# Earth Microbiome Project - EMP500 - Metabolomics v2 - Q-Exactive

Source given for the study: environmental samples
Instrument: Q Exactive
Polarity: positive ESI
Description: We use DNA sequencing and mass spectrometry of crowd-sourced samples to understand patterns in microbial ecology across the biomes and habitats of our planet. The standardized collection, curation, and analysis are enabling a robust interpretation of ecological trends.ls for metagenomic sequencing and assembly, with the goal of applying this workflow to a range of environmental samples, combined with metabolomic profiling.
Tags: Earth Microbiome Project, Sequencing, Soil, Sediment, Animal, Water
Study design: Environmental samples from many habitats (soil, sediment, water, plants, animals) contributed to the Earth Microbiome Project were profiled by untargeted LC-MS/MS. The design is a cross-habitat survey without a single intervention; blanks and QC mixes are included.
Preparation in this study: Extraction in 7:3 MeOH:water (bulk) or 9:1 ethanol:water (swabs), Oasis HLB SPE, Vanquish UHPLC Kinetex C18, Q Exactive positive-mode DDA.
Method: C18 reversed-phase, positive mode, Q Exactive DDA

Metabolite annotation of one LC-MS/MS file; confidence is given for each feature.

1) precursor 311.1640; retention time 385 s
311.1641 ... 999 <C20H23O3+ (precursor)>
243.1017 ... 306 <C15H15O3+>
242.0930 ... 231 <C15H14O3+•>
69.0701 ... 227 <C5H9+>
95.0855 ... 113 <C7H11+>
255.1013 ... 113 <C16H15O3+>
211.0756 ... 110 <C14H11O2+>
225.0920 ... 95
241.0849 ... 59 <C15H13O3+>
109.1011 ... 58 <C8H13+>
53.0722 ... 40
Assignment: Composition C20H23O3+; not identified further.

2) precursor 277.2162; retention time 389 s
277.2161 ... 999 <C18H29O2+ (precursor)>
135.1167 ... 615 <C10H15+>
121.1012 ... 548 <C9H13+>
93.0699 ... 488 <C7H9+>
107.0855 ... 427 <C8H11+>
79.0544 ... 329 <C6H7+>
81.0700 ... 301 <C6H9+>
95.0853 ... 245 <C7H11+>
71.0859 ... 197 <C5H11+>
67.0546 ... 181 <C5H7+>
149.1324 ... 146 <C11H17+>
109.1011 ... 123 <C8H13+>
99.0805 ... 122 <C6H11O+>
179.1429 ... 122 <C12H19O+>
105.0698 ... 117 <C8H9+>
133.1012 ... 100 <C10H13+>
151.1121 ... 97 <C10H15O+>
119.0853 ... 97 <C9H11+>
Assignment: Composition C18H29O2+; not identified further.

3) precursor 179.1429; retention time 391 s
179.1429 ... 999 <C12H19O+ (precursor)>
81.0700 ... 733 <C6H9+>
95.0855 ... 602 <C7H11+>
67.0546 ... 584 <C5H7+>
79.0544 ... 417 <C6H7+>
119.0855 ... 379 <C9H11+>
97.0648 ... 341 <C6H9O+>
91.0542 ... 323 <C7H7+>
93.0699 ... 307 <C7H9+>
161.1326 ... 277 <C12H17+>
133.1010 ... 267 <C10H13+>
83.0492 ... 238 <C5H7O+>
105.0699 ... 229 <C8H9+>
109.1012 ... 141 <C8H13+>
83.0856 ... 140 <C6H11+>
107.0855 ... 137 <C8H11+>
69.0701 ... 136 <C5H9+>
81.0336 ... 125 <C5H5O+>
Assignment: Composition C12H19O+; not identified further.

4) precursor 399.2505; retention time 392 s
57.0703 ... 999 <C4H9+>
199.0728 ... 912 <C6H16O5P+>
101.0961 ... 536 <C6H13O+>
55.0548 ... 432 <C4H7+>
83.0857 ... 407 <C6H11+>
299.1617 ... 309 <C12H28O6P+>
143.0102 ... 205 <C2H8O5P+>
98.9841 ... 200 <H4O4P+>
64.9778 ... 119
399.2492 ... 85 <C18H40O7P+ (precursor)>
194.9355 ... 71
52.8948 ... 48
50.9058 ... 47
Assignment: Composition C18H40O7P+; not identified further.

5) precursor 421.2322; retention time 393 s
421.2324 ... 999 <C18H39NaO7P+ (precursor)>
146.9816 ... 514 <C2H5NaO4P+>
321.1437 ... 346 <C12H27NaO6P+>
221.0546 ... 121 <C6H15NaO5P+>
203.0439 ... 76 <C6H13NaO4P+>
90.9765 ... 30
141.0886 ... 22 <C6H14NaO2+>
151.9643 ... 21
269.9201 ... 20
Assignment: Ion C18H39NaO7P+, likely [M+Na]+ of C18H39O7P; structure open. Likely class: Organic phosphoric acids and derivatives.
Ranked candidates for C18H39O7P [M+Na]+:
  Tri(butoxyethyl)phosphate, CCCCOCCOP(=O)(OCCOCCCC)OCCOCCCC: 0.17
  something else: 0.83

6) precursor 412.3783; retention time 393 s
412.3786 ... 999 <C25H50NO3+ (precursor)>
312.2898 ... 855 <C19H38NO2+>
255.2314 ... 561 <C16H31O2+>
102.0913 ... 174 <C5H12NO+>
62.0605 ... 167 <C2H8NO+>
272.2589 ... 116 <C16H34NO2+>
85.0649 ... 71 <C5H9O+>
406.8249 ... 50
67.9953 ... 42
249.1230 ... 41
60.0331 ... 38
183.1378 ... 37 <C11H19O2+>
69.9889 ... 36
Assignment: Ion C25H50NO3+, likely [M+H]+ of C25H49NO3; structure open.
Ranked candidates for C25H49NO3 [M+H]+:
  CCCCCCCCCCCCCC(=O)OCCN1C(C)(C)CC(O)CC1(C)C (in silico): 0.18
  something else: 0.82

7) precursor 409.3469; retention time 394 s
107.0855 ... 999 <C8H11+>
205.1595 ... 823 <C14H21O+>
177.1636 ... 775 <C13H21+>
203.1796 ... 631 <C15H23+>
95.0854 ... 591 <C7H11+>
121.1009 ... 429 <C9H13+>
135.1167 ... 327 <C10H15+>
109.1014 ... 299 <C8H13+>
163.1478 ... 259 <C12H19+>
189.1636 ... 249 <C14H21+>
119.0859 ... 232 <C9H11+>
79.0542 ... 227 <C6H7+>
313.2504 ... 224
187.1478 ... 180 <C14H19+>
149.1334 ... 178
161.1313 ... 178
147.1163 ... 158 <C11H15+>
133.1017 ... 144 <C10H13+>
Assignment: Composition C29H45O+; not identified further.
Ranked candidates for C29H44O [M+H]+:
  24-Norursa-3,12-dien-11-one, CC1=CCCC2(C)C1CCC1(C)C2C(=O)C=C2C3C(C)C(C)CCC3(C)CCC21C: 0.08
  CC1(C)CCC2=C(C1)C1=CCC3C4(C)CCC(=O)C(C)(C)C4CCC3(C)C1(C)CC2 (in silico): 0.03
  something else: 0.89

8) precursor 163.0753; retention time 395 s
105.0335 ... 999 <C7H5O+>
163.0753 ... 236 <C10H11O2+ (precursor)>
107.0857 ... 29
95.0492 ... 27
121.1012 ... 22
135.0801 ... 13
79.0546 ... 12
69.0702 ... 12
150.1201 ... 11
69.0335 ... 10
101.0152 ... 10
Assignment: Composition C10H11O2+; not identified further.

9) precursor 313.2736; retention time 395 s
313.2737 ... 999 <C19H37O3+ (precursor)>
57.0703 ... 567 <C4H9+>
71.0858 ... 500 <C5H11+>
95.0855 ... 356 <C7H11+>
85.1013 ... 304 <C6H13+>
57.0340 ... 292 <C3H5O+>
109.1013 ... 292 <C8H13+>
81.0700 ... 254 <C6H9+>
83.0855 ... 227 <C6H11+>
69.0702 ... 166 <C5H9+>
67.0547 ... 101 <C5H7+>
97.1013 ... 86 <C7H13+>
257.2466 ... 76 <C16H33O2+>
55.0547 ... 76 <C4H7+>
123.1167 ... 72 <C9H15+>
153.9244 ... 64
121.1010 ... 61 <C9H13+>
165.1575 ... 61
Assignment: Composition C19H37O3+; not identified further.

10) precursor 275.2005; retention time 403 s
275.2000 ... 999 <C18H27O2+ (precursor)>
133.0647 ... 437 <C9H9O+>
145.0649 ... 427 <C10H9O+>
159.0806 ... 405 <C11H11O+>
69.0702 ... 241 <C5H9+>
147.0801 ... 231 <C10H11O+>
149.0594 ... 176 <C9H9O2+>
135.0442 ... 170 <C8H7O2+>
107.0492 ... 128 <C7H7O+>
173.0958 ... 123 <C12H13O+>
257.1898 ... 104 <C18H25O+>
57.0703 ... 92 <C4H9+>
163.0757 ... 89 <C10H11O2+>
55.0548 ... 63 <C4H7+>
78.9623 ... 60
224.2785 ... 55
Assignment: Composition C18H27O2+; not identified further. Likely class: Benzene and substituted derivatives.

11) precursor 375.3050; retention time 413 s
375.3047 ... 999 <C28H39+ (precursor)>
69.0702 ... 579 <C5H9+>
249.1638 ... 401 <C19H21+>
251.1793 ... 195 <C19H23+>
235.1486 ... 154 <C18H19+>
250.1719 ... 135 <C19H22+•>
83.0858 ... 129 <C6H11+>
223.1473 ... 114 <C17H19+>
209.1320 ... 99 <C16H17+>
157.1011 ... 91 <C12H13+>
195.1168 ... 85 <C15H15+>
57.0704 ... 66 <C4H9+>
95.0849 ... 59 <C7H11+>
147.0782 ... 57
63.0421 ... 47
Assignment: Composition C28H39+; not identified further.

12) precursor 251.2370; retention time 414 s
169.1587 ... 999 <C11H21O+>
95.0855 ... 966 <C7H11+>
251.2369 ... 675 <C17H31O+ (precursor)>
81.0700 ... 447 <C6H9+>
67.0546 ... 429 <C5H7+>
109.1011 ... 337 <C8H13+>
57.0703 ... 303 <C4H9+>
69.0702 ... 247 <C5H9+>
57.0340 ... 202 <C3H5O+>
97.1013 ... 199 <C7H13+>
71.0858 ... 198 <C5H11+>
121.1010 ... 158 <C9H13+>
135.1162 ... 134 <C10H15+>
83.0856 ... 97 <C6H11+>
141.1270 ... 95 <C9H17O+>
71.0492 ... 89 <C4H7O+>
93.0697 ... 73 <C7H9+>
123.1167 ... 73 <C9H15+>
Assignment: Composition C17H31O+; not identified further.

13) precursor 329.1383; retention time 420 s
329.1381 ... 999 <C19H21O5+ (precursor)>
273.1118 ... 369 <C16H17O4+>
301.1445 ... 192
269.1164 ... 170 <C17H17O3+>
314.1165 ... 107
270.1253 ... 80 <C17H18O3+•>
258.0880 ... 73 <C15H14O4+•>
297.1127 ... 73 <C18H17O4+>
241.1192 ... 69
99.1210 ... 60
Assignment: Composition C19H21O5+; not identified further.

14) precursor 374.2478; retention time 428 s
86.0601 ... 999 <C4H8NO+>
143.0856 ... 540 <C11H11+>
289.1938 ... 327
374.2477 ... 296 <C26H32NO+ (precursor)>
159.1168 ... 285 <C12H15+>
145.1017 ... 271 <C11H13+>
157.1014 ... 206 <C12H13+>
129.0696 ... 176 <C10H9+>
131.0857 ... 160 <C10H11+>
117.0698 ... 113 <C9H9+>
185.1321 ... 97 <C14H17+>
119.0861 ... 95 <C9H11+>
98.0600 ... 83 <C5H8NO+>
228.1385 ... 79 <C15H18NO+>
100.8859 ... 79
125.9955 ... 72
124.0268 ... 70
120.9724 ... 68
Assignment: Composition C26H32NO+; not identified further.

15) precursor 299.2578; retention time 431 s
299.2580 ... 999 <C18H35O3+ (precursor)>
57.0703 ... 485 <C4H9+>
71.0858 ... 459 <C5H11+>
95.0855 ... 347 <C7H11+>
85.1012 ... 246 <C6H13+>
81.0700 ... 242 <C6H9+>
69.0702 ... 209 <C5H9+>
109.1012 ... 193 <C8H13+>
57.0339 ... 189 <C3H5O+>
83.0857 ... 187 <C6H11+>
97.1012 ... 132 <C7H13+>
123.1171 ... 106 <C9H15+>
67.0546 ... 87 <C5H7+>
243.2316 ... 81 <C15H31O2+>
111.1170 ... 80 <C8H15+>
55.0546 ... 56 <C4H7+>
137.1327 ... 52 <C10H17+>
125.1326 ... 44 <C9H17+>
Assignment: Composition C18H35O3+; not identified further.

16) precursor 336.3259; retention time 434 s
95.0855 ... 999 <C7H11+>
81.0700 ... 819 <C6H9+>
319.2999 ... 793 <C22H39O+>
83.0857 ... 709 <C6H11+>
109.1012 ... 667 <C8H13+>
69.0702 ... 658 <C5H9+>
336.3265 ... 657 <C22H42NO+ (precursor)>
301.2890 ... 500 <C22H37+>
97.1012 ... 497 <C7H13+>
67.0545 ... 370 <C5H7+>
57.0704 ... 301 <C4H9+>
121.1011 ... 301 <C9H13+>
123.1166 ... 290 <C9H15+>
135.1165 ... 248 <C10H15+>
55.0547 ... 243 <C4H7+>
133.1012 ... 238 <C10H13+>
100.0755 ... 236 <C5H10NO+>
111.1167 ... 218 <C8H15+>
Assignment: Ion C22H42NO+, likely [M+H]+ of C22H41NO; structure open.

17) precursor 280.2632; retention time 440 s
263.2367 ... 999 <C18H31O+>
280.2631 ... 980 <C18H34NO+ (precursor)>
95.0854 ... 970 <C7H11+>
81.0699 ... 869 <C6H9+>
245.2260 ... 844 <C18H29+>
109.1011 ... 721 <C8H13+>
83.0855 ... 615 <C6H11+>
69.0701 ... 589 <C5H9+>
97.1011 ... 466 <C7H13+>
67.0545 ... 405 <C5H7+>
123.1167 ... 363 <C9H15+>
133.1010 ... 329 <C10H13+>
147.1167 ... 283 <C11H15+>
57.0703 ... 281 <C4H9+>
149.1324 ... 278 <C11H17+>
55.0547 ... 267 <C4H7+>
121.1011 ... 259 <C9H13+>
161.1322 ... 251
Assignment: Composition C18H34NO+; not identified further.

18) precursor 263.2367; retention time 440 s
263.2368 ... 999 <C18H31O+ (precursor)>
95.0855 ... 723 <C7H11+>
81.0700 ... 714 <C6H9+>
109.1011 ... 444 <C8H13+>
67.0545 ... 435 <C5H7+>
245.2265 ... 325 <C18H29+>
123.1168 ... 194 <C9H15+>
121.1011 ... 183 <C9H13+>
93.0698 ... 150 <C7H9+>
161.1329 ... 143 <C12H17+>
133.1012 ... 134 <C10H13+>
107.0853 ... 131 <C8H11+>
83.0855 ... 129 <C6H11+>
137.1324 ... 126 <C10H17+>
147.1168 ... 123 <C11H15+>
57.0703 ... 114 <C4H9+>
165.1639 ... 111 <C12H21+>
149.1320 ... 108 <C11H17+>
Assignment: Composition C18H31O+; not identified further.

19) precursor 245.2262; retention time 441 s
245.2262 ... 999 <C18H29+ (precursor)>
161.1323 ... 246 <C12H17+>
121.1012 ... 239 <C9H13+>
175.1477 ... 226 <C13H19+>
133.1010 ... 200 <C10H13+>
147.1166 ... 197 <C11H15+>
95.0855 ... 174 <C7H11+>
67.0543 ... 149 <C5H7+>
119.0854 ... 140 <C9H11+>
163.1477 ... 140 <C12H19+>
81.0701 ... 136 <C6H9+>
93.0699 ... 121 <C7H9+>
107.0855 ... 112 <C8H11+>
105.0699 ... 110 <C8H9+>
149.1323 ... 109 <C11H17+>
135.1167 ... 101 <C10H15+>
91.0542 ... 95 <C7H7+>
79.0542 ... 82 <C6H7+>
Assignment: Composition C18H29+; not identified further.

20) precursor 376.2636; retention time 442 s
86.0601 ... 999 <C4H8NO+>
145.1011 ... 874 <C11H13+>
159.1168 ... 319 <C12H15+>
119.0855 ... 259 <C9H11+>
376.2642 ... 202 <C26H34NO+ (precursor)>
185.1324 ... 88 <C14H17+>
117.0697 ... 76 <C9H9+>
230.1536 ... 58 <C15H20NO+>
131.0856 ... 41 <C10H11+>
157.1010 ... 27
270.1854 ... 20
143.0856 ... 19
171.1172 ... 18
249.1633 ... 16
98.0601 ... 16
112.0757 ... 15
138.0918 ... 10
204.1740 ... 10
Assignment: Tentative composition C26H34NO+.

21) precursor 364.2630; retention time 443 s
86.0601 ... 999 <C4H8NO+>
364.2625 ... 505 <C25H34NO+ (precursor)>
119.0855 ... 355 <C9H11+>
173.1325 ... 217 <C13H17+>
159.1170 ... 127 <C12H15+>
98.0599 ... 80 <C5H8NO+>
145.1007 ... 58 <C11H13+>
71.8952 ... 39
304.8903 ... 39
251.0211 ... 37
70.9969 ... 36
66.0728 ... 34
Assignment: Composition C25H34NO+; not identified further.

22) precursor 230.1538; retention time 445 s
145.1011 ... 999 <C11H13+>
86.0601 ... 677 <C4H8NO+>
119.0855 ... 461 <C9H11+>
117.0698 ... 138 <C9H9+>
148.0868 ... 25
91.0542 ... 19
135.0708 ... 15
93.0813 ... 12
Assignment: Composition C15H20NO+; not identified further.

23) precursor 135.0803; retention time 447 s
107.0491 ... 999 <C7H7O+>
95.0491 ... 544 <C6H7O+>
135.0803 ... 494 <C9H11O+ (precursor)>
107.0855 ... 75 <C8H11+>
53.0391 ... 73 <C4H5+>
105.0447 ... 48
79.0544 ... 29
105.0698 ... 17
93.0697 ... 16
77.0386 ... 15
117.0696 ... 14
126.0658 ... 11
Assignment: Composition C9H11O+; not identified further.

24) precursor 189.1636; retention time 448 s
189.1637 ... 999 <C14H21+ (precursor)>
119.0855 ... 299 <C9H11+>
147.1168 ... 297 <C11H15+>
133.1011 ... 258 <C10H13+>
95.0855 ... 165 <C7H11+>
105.0699 ... 115 <C8H9+>
107.0854 ... 70 <C8H11+>
161.1327 ... 45 <C12H17+>
69.0701 ... 35 <C5H9+>
109.1013 ... 30 <C8H13+>
81.0699 ... 26 <C6H9+>
93.0699 ... 25 <C7H9+>
146.1095 ... 22
83.0857 ... 22 <C6H11+>
121.1013 ... 21 <C9H13+>
174.1397 ... 20
91.0543 ... 17 <C7H7+>
88.0142 ... 16
Assignment: Composition C14H21+; not identified further.

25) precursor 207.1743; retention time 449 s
189.1636 ... 999 <C14H21+>
135.1167 ... 947 <C10H15+>
207.1742 ... 877 <C14H23O+ (precursor)>
115.9639 ... 464
133.1009 ... 360 <C10H13+>
107.0855 ... 360 <C8H11+>
119.0855 ... 253 <C9H11+>
133.9745 ... 212
95.0855 ... 182 <C7H11+>
147.1169 ... 180 <C11H15+>
105.0701 ... 163 <C8H9+>
149.1328 ... 141 <C11H17+>
151.1114 ... 134 <C10H15O+>
163.1477 ... 133 <C12H19+>
93.0698 ... 128 <C7H9+>
109.1009 ... 115 <C8H13+>
81.0700 ... 82 <C6H9+>
121.1011 ... 78 <C9H13+>
Assignment: Composition C14H23O+; not identified further.

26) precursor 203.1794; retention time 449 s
203.1793 ... 999 <C15H23+ (precursor)>
147.1166 ... 519 <C11H15+>
133.1011 ... 460 <C10H13+>
119.0855 ... 322 <C9H11+>
161.1325 ... 288 <C12H17+>
95.0855 ... 167 <C7H11+>
109.1011 ... 164 <C8H13+>
105.0697 ... 150 <C8H9+>
111.9684 ... 134
81.0700 ... 73 <C6H9+>
175.1481 ... 70 <C13H19+>
129.9789 ... 69
57.0703 ... 58 <C4H9+>
121.1012 ... 52 <C9H13+>
136.1426 ... 43
107.0856 ... 43 <C8H11+>
55.0544 ... 37 <C4H7+>
Assignment: Composition C15H23+; not identified further.

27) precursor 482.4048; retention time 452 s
89.0597 ... 999
133.0858 ... 447
71.0858 ... 242 <C5H11+>
57.0703 ... 220 <C4H9+>
85.1014 ... 200 <C6H13+>
177.1123 ... 127
283.1738 ... 124
465.3807 ... 83
73.0649 ... 72 <C4H9O+>
391.3252 ... 69
411.3442 ... 68
169.9946 ... 67
428.9795 ... 63
147.1239 ... 59
125.0091 ... 56
177.9545 ... 56
242.0134 ... 52
205.9740 ... 52
Assignment: Ion C25H56NO7+, likely [M+NH4]+ of C25H52O7; structure open.
Ranked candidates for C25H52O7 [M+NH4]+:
  CCCCCCCCCCCCCOCCOCCOCCOCCOCCOCCO: 0.30
  CC(C)CCCCCCCCCCOCCOCCOCCOCCOCCOCCO: 0.11
  something else: 0.59

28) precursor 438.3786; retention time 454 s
89.0597 ... 999
133.0858 ... 463
239.1495 ... 251 <C10H23O6+>
71.0859 ... 164 <C5H11+>
57.0704 ... 154 <C4H9+>
421.3525 ... 124 <C23H49O6+>
85.1012 ... 117 <C6H13+>
177.1122 ... 72
429.9735 ... 60
322.8556 ... 56
241.9767 ... 54
331.8643 ... 52
286.3487 ... 50
51.9672 ... 47
Assignment: Ion C23H52NO6+, likely [M+NH4]+ of C23H48O6; structure open.
Ranked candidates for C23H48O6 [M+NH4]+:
  2-[2-[2-[2-(2-tridecoxyethoxy)ethoxy]ethoxy]ethoxy]ethanol, CCCCCCCCCCCCCOCCOCCOCCOCCOCCO: 0.30
  something else: 0.70

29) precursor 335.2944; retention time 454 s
81.0700 ... 999 <C6H9+>
95.0855 ... 860 <C7H11+>
67.0546 ... 580 <C5H7+>
109.1012 ... 480 <C8H13+>
335.2926 ... 348 <C22H39O2+ (precursor)>
123.1168 ... 301 <C9H15+>
69.0702 ... 170 <C5H9+>
121.1010 ... 115 <C9H13+>
57.0703 ... 109 <C4H9+>
107.0855 ... 108 <C8H11+>
93.0701 ... 103 <C7H9+>
97.1012 ... 101 <C7H13+>
71.0856 ... 95 <C5H11+>
137.1323 ... 81 <C10H17+>
135.1162 ... 79 <C10H15+>
127.1112 ... 69 <C8H15O+>
83.0854 ... 67 <C6H11+>
79.0542 ... 60 <C6H7+>
Assignment: Composition C22H39O2+; not identified further.
